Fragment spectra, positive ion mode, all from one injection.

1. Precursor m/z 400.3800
{98.0968, 1852} = C6H12N+
{116.1075, 6474} = C6H14NO+
{134.1181, 9999} = C6H16NO2+
{325.3116, 1232} = C21H41O2+
{382.3697, 7143} = C24H48NO2+
{400.3805, 1787} = C24H50NO3+ (precursor)
-> Ion C24H50NO3+, likely [M+H]+ of C24H49NO3; structure open. Likely class: Fatty Acyls. (p = 0.99). Retention time: 11.7 min.
Possible structures for C24H49NO3 [M+H]+ (probability): N,N-bis(2-hydroxypropyl)octadecanamide, CCCCCCCCCCCCCCCCCC(=O)N(CC(C)O)CC(C)O, p=0.23; other, p=0.77

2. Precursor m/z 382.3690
{98.0968, 156} = C6H12N+
{109.1015, 51} = C8H13+
{116.1075, 610} = C6H14NO+
{284.2960, 454} = C18H38NO+
{316.2152, 204}
{364.3595, 554} = C24H46NO+
{382.3708, 9999} = C24H48NO2+ (precursor)
-> The ion is C24H48NO2+. (p = 0.99). Retention time: 11.9 min.

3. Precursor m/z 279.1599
{105.0700, 452} = C8H9+
{109.1017, 826} = C8H13+
{111.0810, 517} = C7H11O+
{121.1013, 923} = C9H13+
{123.0809, 502} = C8H11O+
{123.1168, 615} = C9H15+
{137.0968, 1110} = C9H13O+
{139.1123, 666} = C9H15O+
{147.9390, 425}
{149.0242, 9999} = C8H5O3+
{161.1331, 492} = C12H17+
{167.0341, 490} = C8H7O4+
{261.2227, 435}
{261.2583, 456}
-> Ion C16H23O4+, likely [M+H]+ of C16H22O4; structure open. (p = 1.00). Retention time: 11.9 min.
Possible structures for C16H22O4 [M+H]+ (probability): Dibutyl phthalate, CCCCOC(=O)c1ccccc1C(=O)OCCCC, p=0.19; MEHP, CCCCC(CC)COC(=O)c1ccccc1C(=O)O, p=0.04; Octyl hydrogen phthalate, CCCCCCCCOC(=O)c1ccccc1C(=O)O, p=0.04; Diisobutyl phthalate, CC(C)COC(=O)c1ccccc1C(=O)OCC(C)C, p=0.04; other, p=0.69

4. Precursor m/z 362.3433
{95.0859, 102} = C7H11+
{97.1018, 80} = C7H13+
{98.0967, 102} = C6H12N+
{100.1125, 1496} = C6H14N+
{109.1014, 98} = C8H13+
{168.1388, 80} = C10H18NO+
{182.1549, 116} = C11H20NO+
{196.1706, 99} = C12H22NO+
{210.1863, 76} = C13H24NO+
{224.2017, 81} = C14H26NO+
{245.2274, 236} = C18H29+
{263.2382, 254} = C18H31O+
{280.2647, 526} = C18H34NO+
{362.3434, 9999} = C24H44NO+ (precursor)
-> The ion is C24H44NO+. Likely class: Fatty Acyls. (p = 1.00). Retention time: 12.2 min.

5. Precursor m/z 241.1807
{97.1021, 1808} = C7H13+
{100.1123, 2521}
{101.0602, 6627} = C5H9O2+
{111.0447, 9999} = C6H7O2+
{115.0761, 1813} = C6H11O2+
{123.1181, 1540} = C9H15+
{127.0765, 1569} = C7H11O2+
{127.1239, 2022}
{129.0552, 6548} = C6H9O3+
{141.0925, 1537} = C8H13O2+
{177.1651, 3301} = C13H21+
{199.0984, 1621}
{223.1718, 2869}
{241.1813, 8574} = C14H25O3+ (precursor)
-> The ion is C14H25O3+. (p = 0.99). Retention time: 12.3 min.

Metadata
Organism or sample type: Homo sapiens
Instrument: LTQ Orbitrap Velos
Preparation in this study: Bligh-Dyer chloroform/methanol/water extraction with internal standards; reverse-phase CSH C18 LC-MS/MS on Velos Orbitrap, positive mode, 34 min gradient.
Run details: time: 24 h; strain: HEK293T-ACE2; treatment: SARS-CoV-2 infection (USA-WA1/2020); material: cells
Project: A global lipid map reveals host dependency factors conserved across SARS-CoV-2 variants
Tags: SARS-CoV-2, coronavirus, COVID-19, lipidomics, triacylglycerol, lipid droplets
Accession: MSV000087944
